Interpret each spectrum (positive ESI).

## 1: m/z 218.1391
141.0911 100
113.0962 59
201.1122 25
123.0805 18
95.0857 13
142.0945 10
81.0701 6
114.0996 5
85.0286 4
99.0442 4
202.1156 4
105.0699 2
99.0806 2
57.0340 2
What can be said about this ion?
Likely formula C10H16O4 ([M+NH4]+, ion C10H20NO4+). tR 153 s.
Assigned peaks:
- 201.1122 = C10H17O4+ (NH3 lost)
- 141.0911 = C8H13O2+ (C2H7NO2 lost)
- 123.0805 = C8H11O+ (C2H9NO3 lost)
- 113.0962 = C7H13O+
- 95.0857 = C7H11+
- 85.0286 = C4H5O2+
- 81.0701 = C6H9+

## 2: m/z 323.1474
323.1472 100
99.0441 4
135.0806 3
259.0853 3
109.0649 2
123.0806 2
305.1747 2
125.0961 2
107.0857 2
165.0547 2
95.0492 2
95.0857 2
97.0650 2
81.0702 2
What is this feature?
Ion formula C15H24NaO6+; adduct and structure open. This ion alone may not settle the call. tR 153 s.
Assigned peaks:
- 323.1472 = C15H24NaO6+ precursor
- 165.0547 = C9H9O3+
- 135.0806 = C9H11O+
- 125.0961 = C8H13O+
- 123.0806 = C8H11O+
- 109.0649 = C7H9O+
- 107.0857 = C8H11+
- 99.0441 = C5H7O2+
- 97.0650 = C6H9O+
- 95.0857 = C7H11+
- 95.0492 = C6H7O+
- 81.0702 = C6H9+

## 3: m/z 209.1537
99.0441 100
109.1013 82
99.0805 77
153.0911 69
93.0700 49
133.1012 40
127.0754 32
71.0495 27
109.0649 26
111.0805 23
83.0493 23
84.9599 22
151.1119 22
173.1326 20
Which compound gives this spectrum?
Ion formula C13H21O2+; adduct and structure open. tR 154 s.
Assigned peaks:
- 173.1326 = C13H17+ (2 H2O lost)
- 153.0911 = C9H13O2+ (C4H8 lost)
- 151.1119 = C10H15O+ (C3H6O lost)
- 133.1012 = C10H13+ (C3H8O2 lost)
- 127.0754 = C7H11O2+ (C6H10 lost)
- 111.0805 = C7H11O+ (C6H10O lost)
- 109.1013 = C8H13+
- 109.0649 = C7H9O+
- 99.0805 = C6H11O+
- 99.0441 = C5H7O2+
- 93.0700 = C7H9+
- 83.0493 = C5H7O+
- 71.0495 = C4H7O+

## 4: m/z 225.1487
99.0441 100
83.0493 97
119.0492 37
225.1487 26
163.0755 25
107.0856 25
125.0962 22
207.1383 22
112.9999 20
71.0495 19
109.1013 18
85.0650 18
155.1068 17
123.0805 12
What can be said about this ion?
Ion formula C13H21O3+; adduct and structure open. tR 167 s.
Assigned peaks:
- 225.1487 = C13H21O3+ precursor
- 207.1383 = C13H19O2+ (H2O lost)
- 163.0755 = C10H11O2+ (C3H10O lost)
- 155.1068 = C9H15O2+ (C4H6O lost)
- 125.0962 = C8H13O+
- 123.0805 = C8H11O+
- 119.0492 = C8H7O+
- 109.1013 = C8H13+
- 107.0856 = C8H11+
- 99.0441 = C5H7O2+
- 85.0650 = C5H9O+
- 83.0493 = C5H7O+
- 71.0495 = C4H7O+

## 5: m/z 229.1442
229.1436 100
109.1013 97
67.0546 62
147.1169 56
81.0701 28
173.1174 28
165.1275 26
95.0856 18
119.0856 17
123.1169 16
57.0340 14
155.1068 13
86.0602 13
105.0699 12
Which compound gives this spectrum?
Ion formula C12H21O4+; adduct and structure open. tR 169 s.
Assigned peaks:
- 229.1436 = C12H21O4+ precursor
- 173.1174 = C9H17O3+ (C3H4O lost)
- 165.1275 = C11H17O+ (CH2O2 + H2O lost)
- 155.1068 = C9H15O2+ (C3H6O2 lost)
- 147.1169 = C11H15+ (CH6O4 lost)
- 123.1169 = C9H15+
- 119.0856 = C9H11+
- 109.1013 = C8H13+
- 105.0699 = C8H9+
- 95.0856 = C7H11+
- 81.0701 = C6H9+
- 67.0546 = C5H7+
- 57.0340 = C3H5O+

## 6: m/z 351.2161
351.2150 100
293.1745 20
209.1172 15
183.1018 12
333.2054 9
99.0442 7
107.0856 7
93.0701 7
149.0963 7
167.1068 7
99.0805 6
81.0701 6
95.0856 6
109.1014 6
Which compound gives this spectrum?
Ion formula C20H31O5+; adduct and structure open. tR 170 s.
Assigned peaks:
- 351.2150 = C20H31O5+ precursor
- 333.2054 = C20H29O4+ (H2O lost)
- 293.1745 = C17H25O4+ (C3H6O lost)
- 209.1172 = C12H17O3+
- 183.1018 = C10H15O3+
- 167.1068 = C10H15O2+
- 149.0963 = C10H13O+
- 109.1014 = C8H13+
- 107.0856 = C8H11+
- 99.0805 = C6H11O+
- 99.0442 = C5H7O2+
- 95.0856 = C7H11+
- 93.0701 = C7H9+
- 81.0701 = C6H9+

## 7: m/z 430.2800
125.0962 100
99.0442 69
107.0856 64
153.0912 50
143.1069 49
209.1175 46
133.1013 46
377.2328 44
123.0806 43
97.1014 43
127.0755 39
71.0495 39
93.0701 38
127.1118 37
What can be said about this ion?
Likely formula C22H36O7 ([M+NH4]+, ion C22H40NO7+). tR 172 s.
Assigned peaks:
- 377.2328 = C22H33O5+ (2 H2O + NH3 lost)
- 209.1175 = C12H17O3+
- 153.0912 = C9H13O2+
- 143.1069 = C8H15O2+
- 133.1013 = C10H13+
- 127.1118 = C8H15O+
- 127.0755 = C7H11O2+
- 125.0962 = C8H13O+
- 123.0806 = C8H11O+
- 107.0856 = C8H11+
- 99.0442 = C5H7O2+
- 97.1014 = C7H13+
- 93.0701 = C7H9+
- 71.0495 = C4H7O+

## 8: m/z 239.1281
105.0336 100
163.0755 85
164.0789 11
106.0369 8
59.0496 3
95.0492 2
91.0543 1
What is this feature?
Likely formula C13H18O4 ([M+H]+, ion C13H19O4+). Class: Benzene and substituted derivatives. tR 172 s.
Assigned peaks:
- 163.0755 = C10H11O2+ (C3H8O2 lost)
- 105.0336 = C7H5O+

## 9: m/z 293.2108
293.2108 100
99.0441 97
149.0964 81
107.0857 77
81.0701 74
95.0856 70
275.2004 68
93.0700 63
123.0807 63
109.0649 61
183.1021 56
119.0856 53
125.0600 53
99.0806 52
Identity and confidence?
Ion formula C18H29O3+; adduct and structure open. tR 176 s.
Assigned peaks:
- 293.2108 = C18H29O3+ precursor
- 275.2004 = C18H27O2+ (H2O lost)
- 183.1021 = C10H15O3+
- 149.0964 = C10H13O+
- 125.0600 = C7H9O2+
- 123.0807 = C8H11O+
- 119.0856 = C9H11+
- 109.0649 = C7H9O+
- 107.0857 = C8H11+
- 99.0806 = C6H11O+
- 99.0441 = C5H7O2+
- 95.0856 = C7H11+
- 93.0700 = C7H9+
- 81.0701 = C6H9+

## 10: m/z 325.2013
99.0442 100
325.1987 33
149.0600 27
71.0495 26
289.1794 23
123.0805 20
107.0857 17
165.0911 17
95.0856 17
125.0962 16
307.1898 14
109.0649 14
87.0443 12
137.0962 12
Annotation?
Ion formula C18H29O5+; adduct and structure open. tR 184 s.
Assigned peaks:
- 325.1987 = C18H29O5+ precursor
- 307.1898 = C18H27O4+ (H2O lost)
- 289.1794 = C18H25O3+ (2 H2O lost)
- 165.0911 = C10H13O2+
- 149.0600 = C9H9O2+
- 137.0962 = C9H13O+
- 125.0962 = C8H13O+
- 123.0805 = C8H11O+
- 109.0649 = C7H9O+
- 107.0857 = C8H11+
- 99.0442 = C5H7O2+
- 95.0856 = C7H11+
- 87.0443 = C4H7O2+
- 71.0495 = C4H7O+

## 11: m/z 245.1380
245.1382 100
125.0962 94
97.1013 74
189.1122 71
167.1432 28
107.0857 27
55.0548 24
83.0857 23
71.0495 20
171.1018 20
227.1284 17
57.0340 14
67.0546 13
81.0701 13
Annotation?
Ion formula C12H21O5+; adduct and structure open. tR 186 s.
Assigned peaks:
- 245.1382 = C12H21O5+ precursor
- 227.1284 = C12H19O4+ (H2O lost)
- 189.1122 = C9H17O4+ (C3H4O lost)
- 171.1018 = C9H15O3+ (C3H6O2 lost)
- 167.1432 = C11H19O+ (CH2O4 lost)
- 125.0962 = C8H13O+
- 107.0857 = C8H11+
- 97.1013 = C7H13+
- 83.0857 = C6H11+
- 81.0701 = C6H9+
- 71.0495 = C4H7O+
- 67.0546 = C5H7+
- 57.0340 = C3H5O+
- 55.0548 = C4H7+

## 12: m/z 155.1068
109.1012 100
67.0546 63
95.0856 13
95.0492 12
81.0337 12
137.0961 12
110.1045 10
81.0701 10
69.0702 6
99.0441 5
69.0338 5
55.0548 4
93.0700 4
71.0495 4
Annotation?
Ion formula C9H15O2+; adduct and structure open. tR 190 s.
Assigned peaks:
- 137.0961 = C9H13O+ (H2O lost)
- 109.1012 = C8H13+ (CH2O2 lost)
- 99.0441 = C5H7O2+ (C4H8 lost)
- 95.0856 = C7H11+ (C2H4O2 lost)
- 95.0492 = C6H7O+ (C3H8O lost)
- 93.0700 = C7H9+ (C2H6O2 lost)
- 81.0701 = C6H9+ (C3H6O2 lost)
- 81.0337 = C5H5O+ (C4H10O lost)
- 69.0702 = C5H9+ (C4H6O2 lost)
- 69.0338 = C4H5O+ (C5H10O lost)
- 67.0546 = C5H7+ (C4H8O2 lost)
- 55.0548 = C4H7+

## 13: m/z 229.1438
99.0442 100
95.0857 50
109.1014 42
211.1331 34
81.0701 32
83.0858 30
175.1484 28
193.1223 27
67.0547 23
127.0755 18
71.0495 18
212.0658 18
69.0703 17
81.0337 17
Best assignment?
Ion formula C12H21O4+; adduct and structure open. tR 192 s.
Assigned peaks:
- 211.1331 = C12H19O3+ (H2O lost)
- 193.1223 = C12H17O2+ (2 H2O lost)
- 127.0755 = C7H11O2+
- 109.1014 = C8H13+
- 99.0442 = C5H7O2+
- 95.0857 = C7H11+
- 83.0858 = C6H11+
- 81.0701 = C6H9+
- 81.0337 = C5H5O+
- 71.0495 = C4H7O+
- 69.0703 = C5H9+
- 67.0547 = C5H7+

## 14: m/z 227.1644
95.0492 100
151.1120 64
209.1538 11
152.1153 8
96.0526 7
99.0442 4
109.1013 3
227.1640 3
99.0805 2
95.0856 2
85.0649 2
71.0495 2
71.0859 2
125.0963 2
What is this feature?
Ion formula C13H23O3+; adduct and structure open. tR 195 s.
Assigned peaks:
- 227.1640 = C13H23O3+ precursor
- 209.1538 = C13H21O2+ (H2O lost)
- 151.1120 = C10H15O+ (C3H8O2 lost)
- 95.0492 = C6H7O+

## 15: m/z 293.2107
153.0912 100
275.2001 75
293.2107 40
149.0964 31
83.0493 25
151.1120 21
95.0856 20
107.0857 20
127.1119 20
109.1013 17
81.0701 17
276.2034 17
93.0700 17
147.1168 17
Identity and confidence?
Ion formula C18H29O3+; adduct and structure open. tR 198 s.
Assigned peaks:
- 293.2107 = C18H29O3+ precursor
- 275.2001 = C18H27O2+ (H2O lost)
- 153.0912 = C9H13O2+
- 151.1120 = C10H15O+
- 149.0964 = C10H13O+
- 147.1168 = C11H15+
- 127.1119 = C8H15O+
- 109.1013 = C8H13+
- 107.0857 = C8H11+
- 95.0856 = C7H11+
- 93.0700 = C7H9+
- 83.0493 = C5H7O+
- 81.0701 = C6H9+

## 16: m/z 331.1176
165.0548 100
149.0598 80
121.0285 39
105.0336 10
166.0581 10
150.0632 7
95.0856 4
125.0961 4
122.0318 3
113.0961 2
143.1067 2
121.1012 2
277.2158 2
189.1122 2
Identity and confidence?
Likely formula C18H18O6 ([M+H]+, ion C18H19O6+). Class: Benzene and substituted derivatives. tR 199 s.
Assigned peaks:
- 165.0548 = C9H9O3+
- 149.0598 = C9H9O2+
- 121.0285 = C7H5O2+
- 105.0336 = C7H5O+
Structure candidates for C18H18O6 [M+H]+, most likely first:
- O=C(OCCOCCOC(=O)c1ccc(O)cc1)c1ccccc1 (in silico) (0.15)
- O=C(OCCOCCOC(=O)c1ccccc1O)c1ccccc1 (in silico) (0.03)
- something else (0.82)

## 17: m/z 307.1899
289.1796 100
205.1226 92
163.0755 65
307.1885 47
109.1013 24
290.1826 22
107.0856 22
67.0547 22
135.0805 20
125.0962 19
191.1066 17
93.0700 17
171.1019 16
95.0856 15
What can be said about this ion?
Ion formula C18H27O4+; adduct and structure open. tR 202 s.
Assigned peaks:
- 307.1885 = C18H27O4+ precursor
- 289.1796 = C18H25O3+ (H2O lost)
- 205.1226 = C13H17O2+
- 191.1066 = C12H15O2+
- 171.1019 = C9H15O3+
- 163.0755 = C10H11O2+
- 135.0805 = C9H11O+
- 125.0962 = C8H13O+
- 109.1013 = C8H13+
- 107.0856 = C8H11+
- 95.0856 = C7H11+
- 93.0700 = C7H9+
- 67.0547 = C5H7+

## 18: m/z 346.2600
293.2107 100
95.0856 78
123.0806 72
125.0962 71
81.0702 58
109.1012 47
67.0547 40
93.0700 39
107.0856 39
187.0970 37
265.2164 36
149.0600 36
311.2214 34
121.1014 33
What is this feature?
Likely formula C18H32O5 ([M+NH4]+, ion C18H36NO5+). tR 206 s.
Assigned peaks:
- 311.2214 = C18H31O4+ (H2O + NH3 lost)
- 293.2107 = C18H29O3+ (2 H2O + NH3 lost)
- 265.2164 = C17H29O2+ (CH7NO3 lost)
- 187.0970 = C9H15O4+
- 149.0600 = C9H9O2+
- 125.0962 = C8H13O+
- 123.0806 = C8H11O+
- 121.1014 = C9H13+
- 109.1012 = C8H13+
- 107.0856 = C8H11+
- 95.0856 = C7H11+
- 93.0700 = C7H9+
- 81.0702 = C6H9+
- 67.0547 = C5H7+

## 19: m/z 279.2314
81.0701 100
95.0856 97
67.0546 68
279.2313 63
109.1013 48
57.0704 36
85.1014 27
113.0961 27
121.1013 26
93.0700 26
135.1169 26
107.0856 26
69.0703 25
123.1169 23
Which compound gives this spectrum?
Ion formula C18H31O2+; adduct and structure open. Class: Fatty Acyls. tR 206 s.
Assigned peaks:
- 279.2313 = C18H31O2+ precursor
- 135.1169 = C10H15+
- 123.1169 = C9H15+
- 121.1013 = C9H13+
- 113.0961 = C7H13O+
- 109.1013 = C8H13+
- 107.0856 = C8H11+
- 95.0856 = C7H11+
- 93.0700 = C7H9+
- 85.1014 = C6H13+
- 81.0701 = C6H9+
- 69.0703 = C5H9+
- 67.0546 = C5H7+
- 57.0704 = C4H9+

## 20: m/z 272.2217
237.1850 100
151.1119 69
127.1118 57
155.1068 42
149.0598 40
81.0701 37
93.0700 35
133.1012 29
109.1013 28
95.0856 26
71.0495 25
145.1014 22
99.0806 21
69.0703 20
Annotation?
Likely formula C15H26O3 ([M+NH4]+, ion C15H30NO3+). tR 207 s.
Assigned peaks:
- 237.1850 = C15H25O2+ (H2O + NH3 lost)
- 155.1068 = C9H15O2+
- 145.1014 = C11H13+
- 133.1012 = C10H13+
- 127.1118 = C8H15O+
- 109.1013 = C8H13+
- 99.0806 = C6H11O+
- 95.0856 = C7H11+
- 93.0700 = C7H9+
- 81.0701 = C6H9+
- 71.0495 = C4H7O+
- 69.0703 = C5H9+

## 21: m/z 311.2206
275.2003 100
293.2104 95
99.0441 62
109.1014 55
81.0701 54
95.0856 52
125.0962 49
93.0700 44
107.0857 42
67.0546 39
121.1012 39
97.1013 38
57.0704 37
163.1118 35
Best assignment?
Ion formula C18H31O4+; adduct and structure open. tR 207 s.
Assigned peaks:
- 293.2104 = C18H29O3+ (H2O lost)
- 275.2003 = C18H27O2+ (2 H2O lost)
- 163.1118 = C11H15O+
- 125.0962 = C8H13O+
- 121.1012 = C9H13+
- 109.1014 = C8H13+
- 107.0857 = C8H11+
- 99.0441 = C5H7O2+
- 97.1013 = C7H13+
- 95.0856 = C7H11+
- 93.0700 = C7H9+
- 81.0701 = C6H9+
- 67.0546 = C5H7+
- 57.0704 = C4H9+

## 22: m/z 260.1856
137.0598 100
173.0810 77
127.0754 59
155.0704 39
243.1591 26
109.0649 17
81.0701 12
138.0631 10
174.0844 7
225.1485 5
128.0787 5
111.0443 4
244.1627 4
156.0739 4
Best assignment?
Likely formula C13H22O4 ([M+NH4]+, ion C13H26NO4+). tR 212 s.
Assigned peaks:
- 243.1591 = C13H23O4+ (NH3 lost)
- 225.1485 = C13H21O3+ (H2O + NH3 lost)
- 173.0810 = C8H13O4+ (C5H13N lost)
- 137.0598 = C8H9O2+
- 127.0754 = C7H11O2+
- 111.0443 = C6H7O2+
- 109.0649 = C7H9O+
- 81.0701 = C6H9+

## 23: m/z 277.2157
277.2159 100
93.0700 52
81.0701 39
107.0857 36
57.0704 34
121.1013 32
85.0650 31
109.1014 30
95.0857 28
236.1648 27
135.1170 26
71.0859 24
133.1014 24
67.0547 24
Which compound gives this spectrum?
Ion formula C18H29O2+; adduct and structure open. tR 213 s.
Assigned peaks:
- 277.2159 = C18H29O2+ precursor
- 135.1170 = C10H15+
- 133.1014 = C10H13+
- 121.1013 = C9H13+
- 109.1014 = C8H13+
- 107.0857 = C8H11+
- 95.0857 = C7H11+
- 93.0700 = C7H9+
- 85.0650 = C5H9O+
- 81.0701 = C6H9+
- 71.0859 = C5H11+
- 67.0547 = C5H7+
- 57.0704 = C4H9+

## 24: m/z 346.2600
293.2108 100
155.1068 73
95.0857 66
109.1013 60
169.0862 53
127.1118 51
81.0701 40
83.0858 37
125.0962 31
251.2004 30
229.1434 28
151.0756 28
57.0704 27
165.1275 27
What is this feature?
Likely formula C18H32O5 ([M+NH4]+, ion C18H36NO5+). tR 218 s.
Assigned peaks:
- 293.2108 = C18H29O3+ (2 H2O + NH3 lost)
- 251.2004 = C16H27O2+ (C2H9NO3 lost)
- 229.1434 = C12H21O4+
- 169.0862 = C9H13O3+
- 165.1275 = C11H17O+
- 155.1068 = C9H15O2+
- 151.0756 = C9H11O2+
- 127.1118 = C8H15O+
- 125.0962 = C8H13O+
- 109.1013 = C8H13+
- 95.0857 = C7H11+
- 83.0858 = C6H11+
- 81.0701 = C6H9+
- 57.0704 = C4H9+

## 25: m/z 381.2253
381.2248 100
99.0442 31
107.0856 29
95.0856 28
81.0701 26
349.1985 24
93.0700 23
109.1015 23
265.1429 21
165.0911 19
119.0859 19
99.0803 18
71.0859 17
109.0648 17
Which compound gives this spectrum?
Ion formula C19H34NaO6+; adduct and structure open. This ion alone may not settle the call. tR 218 s.
Assigned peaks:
- 381.2248 = C19H34NaO6+ precursor
- 349.1985 = C18H30NaO5+ (CH4O lost)
- 265.1429 = C13H22NaO4+
- 165.0911 = C10H13O2+
- 119.0859 = C9H11+
- 109.1015 = C8H13+
- 109.0648 = C7H9O+
- 107.0856 = C8H11+
- 99.0803 = C6H11O+
- 99.0442 = C5H7O2+
- 95.0856 = C7H11+
- 93.0700 = C7H9+
- 81.0701 = C6H9+
- 71.0859 = C5H11+

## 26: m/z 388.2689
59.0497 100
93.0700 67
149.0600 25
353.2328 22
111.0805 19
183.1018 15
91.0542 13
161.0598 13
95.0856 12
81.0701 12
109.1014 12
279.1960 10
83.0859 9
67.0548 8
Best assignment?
Likely formula C20H34O6 ([M+NH4]+, ion C20H38NO6+). tR 220 s.
Assigned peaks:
- 353.2328 = C20H33O5+ (H2O + NH3 lost)
- 279.1960 = C17H27O3+
- 183.1018 = C10H15O3+
- 161.0598 = C10H9O2+
- 149.0600 = C9H9O2+
- 111.0805 = C7H11O+
- 109.1014 = C8H13+
- 95.0856 = C7H11+
- 93.0700 = C7H9+
- 91.0542 = C7H7+
- 83.0859 = C6H11+
- 81.0701 = C6H9+
- 67.0548 = C5H7+
- 59.0497 = C3H7O+

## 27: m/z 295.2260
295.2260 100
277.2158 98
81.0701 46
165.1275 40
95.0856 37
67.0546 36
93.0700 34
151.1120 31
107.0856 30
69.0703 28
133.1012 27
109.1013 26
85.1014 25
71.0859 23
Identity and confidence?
Ion formula C18H31O3+; adduct and structure open. tR 220 s.
Assigned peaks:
- 295.2260 = C18H31O3+ precursor
- 277.2158 = C18H29O2+ (H2O lost)
- 165.1275 = C11H17O+
- 151.1120 = C10H15O+
- 133.1012 = C10H13+
- 109.1013 = C8H13+
- 107.0856 = C8H11+
- 95.0856 = C7H11+
- 93.0700 = C7H9+
- 85.1014 = C6H13+
- 81.0701 = C6H9+
- 71.0859 = C5H11+
- 69.0703 = C5H9+
- 67.0546 = C5H7+

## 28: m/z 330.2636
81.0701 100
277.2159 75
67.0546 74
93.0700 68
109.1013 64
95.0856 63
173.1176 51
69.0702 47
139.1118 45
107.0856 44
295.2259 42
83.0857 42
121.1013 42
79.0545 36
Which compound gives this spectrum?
Likely formula C18H32O4 ([M+NH4]+, ion C18H36NO4+). tR 223 s.
Assigned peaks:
- 295.2259 = C18H31O3+ (H2O + NH3 lost)
- 277.2159 = C18H29O2+ (2 H2O + NH3 lost)
- 173.1176 = C9H17O3+
- 139.1118 = C9H15O+
- 121.1013 = C9H13+
- 109.1013 = C8H13+
- 107.0856 = C8H11+
- 95.0856 = C7H11+
- 93.0700 = C7H9+
- 83.0857 = C6H11+
- 81.0701 = C6H9+
- 79.0545 = C6H7+
- 69.0702 = C5H9+
- 67.0546 = C5H7+

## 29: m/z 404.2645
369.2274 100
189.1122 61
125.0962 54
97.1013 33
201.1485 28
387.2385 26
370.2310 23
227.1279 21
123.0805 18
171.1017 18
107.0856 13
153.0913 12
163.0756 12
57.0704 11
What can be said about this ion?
Likely formula C20H34O7 ([M+NH4]+, ion C20H38NO7+). tR 224 s.
Assigned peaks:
- 387.2385 = C20H35O7+ (NH3 lost)
- 369.2274 = C20H33O6+ (H2O + NH3 lost)
- 227.1279 = C12H19O4+
- 201.1485 = C11H21O3+
- 189.1122 = C9H17O4+
- 171.1017 = C9H15O3+
- 163.0756 = C10H11O2+
- 153.0913 = C9H13O2+
- 125.0962 = C8H13O+
- 123.0805 = C8H11O+
- 107.0856 = C8H11+
- 97.1013 = C7H13+
- 57.0704 = C4H9+

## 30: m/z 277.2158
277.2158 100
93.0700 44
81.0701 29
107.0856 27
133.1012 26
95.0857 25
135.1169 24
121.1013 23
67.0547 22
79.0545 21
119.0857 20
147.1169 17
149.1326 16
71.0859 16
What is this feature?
Ion formula C18H29O2+; adduct and structure open. tR 225 s.
Assigned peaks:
- 277.2158 = C18H29O2+ precursor
- 149.1326 = C11H17+
- 147.1169 = C11H15+
- 135.1169 = C10H15+
- 133.1012 = C10H13+
- 121.1013 = C9H13+
- 119.0857 = C9H11+
- 107.0856 = C8H11+
- 95.0857 = C7H11+
- 93.0700 = C7H9+
- 81.0701 = C6H9+
- 79.0545 = C6H7+
- 71.0859 = C5H11+
- 67.0547 = C5H7+

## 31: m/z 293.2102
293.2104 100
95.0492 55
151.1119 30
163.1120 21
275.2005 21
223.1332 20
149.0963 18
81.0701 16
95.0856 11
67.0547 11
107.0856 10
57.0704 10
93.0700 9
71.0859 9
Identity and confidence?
Ion formula C18H29O3+; adduct and structure open. tR 236 s.
Assigned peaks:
- 293.2104 = C18H29O3+ precursor
- 275.2005 = C18H27O2+ (H2O lost)
- 223.1332 = C13H19O3+ (C5H10 lost)
- 163.1120 = C11H15O+
- 151.1119 = C10H15O+
- 149.0963 = C10H13O+
- 107.0856 = C8H11+
- 95.0856 = C7H11+
- 95.0492 = C6H7O+
- 93.0700 = C7H9+
- 81.0701 = C6H9+
- 71.0859 = C5H11+
- 67.0547 = C5H7+
- 57.0704 = C4H9+

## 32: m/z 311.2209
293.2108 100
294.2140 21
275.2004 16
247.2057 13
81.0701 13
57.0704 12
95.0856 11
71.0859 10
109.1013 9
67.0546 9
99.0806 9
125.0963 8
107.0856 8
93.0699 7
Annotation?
Ion formula C18H31O4+; adduct and structure open. tR 237 s.
Assigned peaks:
- 293.2108 = C18H29O3+ (H2O lost)
- 275.2004 = C18H27O2+ (2 H2O lost)
- 247.2057 = C17H27O+ (CH2O2 + H2O lost)
- 125.0963 = C8H13O+
- 109.1013 = C8H13+
- 107.0856 = C8H11+
- 99.0806 = C6H11O+
- 95.0856 = C7H11+
- 93.0699 = C7H9+
- 81.0701 = C6H9+
- 71.0859 = C5H11+
- 67.0546 = C5H7+
- 57.0704 = C4H9+

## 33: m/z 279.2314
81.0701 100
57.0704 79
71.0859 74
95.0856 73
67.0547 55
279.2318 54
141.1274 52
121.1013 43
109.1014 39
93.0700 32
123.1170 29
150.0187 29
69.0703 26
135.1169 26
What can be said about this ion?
Ion formula C18H31O2+; adduct and structure open. tR 238 s.
Assigned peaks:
- 279.2318 = C18H31O2+ precursor
- 141.1274 = C9H17O+
- 135.1169 = C10H15+
- 123.1170 = C9H15+
- 121.1013 = C9H13+
- 109.1014 = C8H13+
- 95.0856 = C7H11+
- 93.0700 = C7H9+
- 81.0701 = C6H9+
- 71.0859 = C5H11+
- 69.0703 = C5H9+
- 67.0547 = C5H7+
- 57.0704 = C4H9+

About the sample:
Organism: Homo sapiens
Acquired on: Q Exactive
Study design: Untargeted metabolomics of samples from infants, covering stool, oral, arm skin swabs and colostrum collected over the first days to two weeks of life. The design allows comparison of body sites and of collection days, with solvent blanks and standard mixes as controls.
Sample metadata: material: oral cavity swab; time: day 1; method: C18 reverse phase, positive ESI, Q Exactive; extract: ethanol-water (9:1)
Repository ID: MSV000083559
